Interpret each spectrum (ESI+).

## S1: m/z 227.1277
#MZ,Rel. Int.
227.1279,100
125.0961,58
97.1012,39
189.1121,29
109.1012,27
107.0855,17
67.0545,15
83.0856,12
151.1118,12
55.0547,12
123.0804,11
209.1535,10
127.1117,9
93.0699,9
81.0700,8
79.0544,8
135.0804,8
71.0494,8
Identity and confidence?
The ion is C12H19O4+. Confidence 1.00. Elutes at 3.8 min.
Peak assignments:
- 55.0547 = C4H7+ (loss of C8H12O4)
- 67.0545 = C5H7+ (loss of C7H12O4)
- 71.0494 = C4H7O+ (loss of C8H12O3)
- 79.0544 = C6H7+ (loss of C6H12O4)
- 81.0700 = C6H9+ (loss of C6H10O4)
- 83.0856 = C6H11+ (loss of C6H8O4)
- 93.0699 = C7H9+ (loss of C5H10O4)
- 97.1012 = C7H13+ (loss of C5H6O4)
- 107.0855 = C8H11+ (loss of C4H8O4)
- 109.1012 = C8H13+ (loss of C4H6O4)
- 127.1117 = C8H15O+ (loss of C4H4O3)
- 151.1118 = C10H15O+ (loss of C2H4O3)
- 189.1121 = C9H17O4+ (loss of C3H2)
- 227.1279 = precursor

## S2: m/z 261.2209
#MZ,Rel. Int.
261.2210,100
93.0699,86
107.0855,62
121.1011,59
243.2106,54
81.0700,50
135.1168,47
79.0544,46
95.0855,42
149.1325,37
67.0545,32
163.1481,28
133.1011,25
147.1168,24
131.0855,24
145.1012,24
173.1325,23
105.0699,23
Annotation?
The ion is C18H29O+. Confidence 1.00. Elutes at 3.9 min.
Peak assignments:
- 67.0545 = C5H7+ (loss of C13H22O)
- 79.0544 = C6H7+ (loss of C12H22O)
- 81.0700 = C6H9+ (loss of C12H20O)
- 93.0699 = C7H9+ (loss of C11H20O)
- 95.0855 = C7H11+ (loss of C11H18O)
- 105.0699 = C8H9+ (loss of C10H20O)
- 107.0855 = C8H11+ (loss of C10H18O)
- 131.0855 = C10H11+ (loss of C8H18O)
- 135.1168 = C10H15+ (loss of C8H14O)
- 145.1012 = C11H13+ (loss of C7H16O)
- 147.1168 = C11H15+ (loss of C7H14O)
- 149.1325 = C11H17+ (loss of C7H12O)
- 163.1481 = C12H19+ (loss of C6H10O)
- 173.1325 = C13H17+ (loss of C5H12O)
- 243.2106 = C18H27+ (loss of H2O)
- 261.2210 = precursor

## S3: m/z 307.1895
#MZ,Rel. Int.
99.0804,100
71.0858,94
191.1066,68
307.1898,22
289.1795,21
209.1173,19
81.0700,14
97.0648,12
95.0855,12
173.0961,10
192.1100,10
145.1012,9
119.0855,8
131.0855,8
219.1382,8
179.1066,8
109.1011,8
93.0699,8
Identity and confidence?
The ion is C18H27O4+. Confidence 1.00. Elutes at 3.9 min.
Peak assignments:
- 71.0858 = C5H11+
- 81.0700 = C6H9+
- 93.0699 = C7H9+
- 95.0855 = C7H11+
- 97.0648 = C6H9O+
- 99.0804 = C6H11O+
- 109.1011 = C8H13+ (loss of C10H14O4)
- 119.0855 = C9H11+ (loss of C9H16O4)
- 131.0855 = C10H11+ (loss of C8H16O4)
- 145.1012 = C11H13+ (loss of C7H14O4)
- 173.0961 = C12H13O+ (loss of C6H14O3)
- 179.1066 = C11H15O2+ (loss of C7H12O2)
- 191.1066 = C12H15O2+ (loss of C6H12O2)
- 209.1173 = C12H17O3+ (loss of C6H10O)
- 219.1382 = C14H19O2+ (loss of C4H8O2)
- 289.1795 = C18H25O3+ (loss of H2O)
- 307.1898 = precursor

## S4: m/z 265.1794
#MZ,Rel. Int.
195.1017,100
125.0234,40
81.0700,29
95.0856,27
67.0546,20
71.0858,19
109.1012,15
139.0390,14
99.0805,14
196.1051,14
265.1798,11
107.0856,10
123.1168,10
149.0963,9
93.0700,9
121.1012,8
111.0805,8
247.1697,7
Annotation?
The ion is C16H25O3+. Confidence 0.98. Elutes at 3.9 min.
Peak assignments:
- 67.0546 = C5H7+ (loss of C11H18O3)
- 71.0858 = C5H11+ (loss of C11H14O3)
- 81.0700 = C6H9+ (loss of C10H16O3)
- 93.0700 = C7H9+ (loss of C9H16O3)
- 95.0856 = C7H11+ (loss of C9H14O3)
- 99.0805 = C6H11O+ (loss of C10H14O2)
- 107.0856 = C8H11+ (loss of C8H14O3)
- 109.1012 = C8H13+ (loss of C8H12O3)
- 111.0805 = C7H11O+ (loss of C9H14O2)
- 123.1168 = C9H15+ (loss of C7H10O3)
- 125.0234 = C6H5O3+ (loss of C10H20)
- 139.0390 = C7H7O3+ (loss of C9H18)
- 149.0963 = C10H13O+ (loss of C6H12O2)
- 195.1017 = C11H15O3+ (loss of C5H10)
- 247.1697 = C16H23O2+ (loss of H2O)
- 265.1798 = precursor

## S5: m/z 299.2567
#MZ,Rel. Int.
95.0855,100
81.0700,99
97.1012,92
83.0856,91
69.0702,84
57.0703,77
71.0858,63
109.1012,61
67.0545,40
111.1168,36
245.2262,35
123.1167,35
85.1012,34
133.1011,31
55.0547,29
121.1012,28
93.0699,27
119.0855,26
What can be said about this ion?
The ion is C18H35O3+. Likely class: Fatty Acyls. Confidence 1.00. Elutes at 3.8 min.
Peak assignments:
- 55.0547 = C4H7+
- 57.0703 = C4H9+
- 67.0545 = C5H7+
- 69.0702 = C5H9+
- 71.0858 = C5H11+
- 81.0700 = C6H9+
- 83.0856 = C6H11+
- 85.1012 = C6H13+
- 93.0699 = C7H9+
- 95.0855 = C7H11+
- 97.1012 = C7H13+
- 109.1012 = C8H13+ (loss of C10H22O3)
- 111.1168 = C8H15+ (loss of C10H20O3)
- 119.0855 = C9H11+ (loss of C9H24O3)
- 123.1167 = C9H15+ (loss of C9H20O3)
- 245.2262 = C18H29+ (loss of 3 H2O)

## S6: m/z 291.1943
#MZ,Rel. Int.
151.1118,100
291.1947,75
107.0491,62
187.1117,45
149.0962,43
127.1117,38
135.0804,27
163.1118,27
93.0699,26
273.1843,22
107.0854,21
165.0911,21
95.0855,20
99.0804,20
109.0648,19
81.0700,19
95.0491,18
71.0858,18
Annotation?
The ion is C18H27O3+. Confidence 1.00. Elutes at 3.8 min.
Peak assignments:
- 71.0858 = C5H11+
- 81.0700 = C6H9+
- 93.0699 = C7H9+ (loss of C11H18O3)
- 95.0491 = C6H7O+ (loss of C12H20O2)
- 95.0855 = C7H11+ (loss of C11H16O3)
- 99.0804 = C6H11O+ (loss of C12H16O2)
- 107.0491 = C7H7O+ (loss of C11H20O2)
- 107.0854 = C8H11+ (loss of C10H16O3)
- 109.0648 = C7H9O+ (loss of C11H18O2)
- 127.1117 = C8H15O+ (loss of C10H12O2)
- 149.0962 = C10H13O+ (loss of C8H14O2)
- 151.1118 = C10H15O+ (loss of C8H12O2)
- 163.1118 = C11H15O+ (loss of C7H12O2)
- 165.0911 = C10H13O2+ (loss of C8H14O)
- 187.1117 = C13H15O+ (loss of C5H12O2)
- 273.1843 = C18H25O2+ (loss of H2O)
- 291.1947 = precursor

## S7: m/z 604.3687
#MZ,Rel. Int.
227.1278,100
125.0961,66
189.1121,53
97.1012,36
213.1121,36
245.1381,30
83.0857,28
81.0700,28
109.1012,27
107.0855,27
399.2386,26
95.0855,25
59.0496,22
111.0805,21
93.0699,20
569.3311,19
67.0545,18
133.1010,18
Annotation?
Likely formula C30H50O11 ([M+NH4]+, ion C30H54NO11+). Likely class: Glycerolipids. Confidence 0.98. Elutes at 3.8 min.
Peak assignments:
- 59.0496 = C3H7O+
- 67.0545 = C5H7+
- 81.0700 = C6H9+
- 83.0857 = C6H11+
- 93.0699 = C7H9+
- 95.0855 = C7H11+
- 97.1012 = C7H13+
- 107.0855 = C8H11+
- 109.1012 = C8H13+
- 111.0805 = C7H11O+
- 189.1121 = C9H17O4+
- 213.1121 = C11H17O4+
- 227.1278 = C12H19O4+
- 245.1381 = C12H21O5+
- 399.2386 = C21H35O7+
- 569.3311 = C30H49O10+ (loss of H2O + NH3)

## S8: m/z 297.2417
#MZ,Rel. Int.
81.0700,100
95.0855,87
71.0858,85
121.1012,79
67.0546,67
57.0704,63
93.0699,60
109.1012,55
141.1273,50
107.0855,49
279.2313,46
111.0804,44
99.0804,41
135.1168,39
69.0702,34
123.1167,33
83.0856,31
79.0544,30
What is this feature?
The ion is C18H33O3+. Confidence 1.00. Elutes at 3.8 min.
Peak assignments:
- 57.0704 = C4H9+
- 67.0546 = C5H7+
- 69.0702 = C5H9+
- 71.0858 = C5H11+
- 79.0544 = C6H7+
- 81.0700 = C6H9+
- 83.0856 = C6H11+
- 93.0699 = C7H9+
- 95.0855 = C7H11+
- 99.0804 = C6H11O+ (loss of C12H22O2)
- 107.0855 = C8H11+ (loss of C10H22O3)
- 109.1012 = C8H13+ (loss of C10H20O3)
- 111.0804 = C7H11O+ (loss of C11H22O2)
- 123.1167 = C9H15+ (loss of C9H18O3)
- 135.1168 = C10H15+ (loss of C8H18O3)
- 141.1273 = C9H17O+ (loss of C9H16O2)
- 279.2313 = C18H31O2+ (loss of H2O)

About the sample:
Source: Homo sapiens
Acquired on: Q Exactive
Sample metadata: extract: ethanol-water (9:1); method: C18 reverse phase, positive ESI, Q Exactive; time: day 4; material: oral cavity swab
Tags: SEED, untargeted metabolomics, fecal
MassIVE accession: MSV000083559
